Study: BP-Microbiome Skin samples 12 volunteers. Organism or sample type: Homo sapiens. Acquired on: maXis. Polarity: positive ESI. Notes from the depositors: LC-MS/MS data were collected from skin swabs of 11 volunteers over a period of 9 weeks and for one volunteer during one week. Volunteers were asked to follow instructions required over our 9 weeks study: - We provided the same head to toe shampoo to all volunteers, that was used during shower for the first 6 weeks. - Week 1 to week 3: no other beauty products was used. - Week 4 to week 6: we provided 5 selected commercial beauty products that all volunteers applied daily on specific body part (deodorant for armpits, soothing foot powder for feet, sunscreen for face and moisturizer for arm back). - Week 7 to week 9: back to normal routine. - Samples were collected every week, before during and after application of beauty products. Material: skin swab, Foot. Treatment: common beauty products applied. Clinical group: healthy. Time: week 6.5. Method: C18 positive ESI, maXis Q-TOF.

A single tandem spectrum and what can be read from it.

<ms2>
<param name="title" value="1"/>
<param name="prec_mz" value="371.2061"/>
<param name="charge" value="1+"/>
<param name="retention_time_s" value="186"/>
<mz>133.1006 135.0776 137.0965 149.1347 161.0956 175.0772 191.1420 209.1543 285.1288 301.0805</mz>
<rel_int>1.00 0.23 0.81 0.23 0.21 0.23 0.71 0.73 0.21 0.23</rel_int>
<ion>"C10H13+" "" "C9H13O+" "" "C11H13O+" "" "C13H19O+" "C13H21O2+" "" ""</ion>
</ms2>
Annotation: The ion is C19H31O7+. Confidence 0.93.
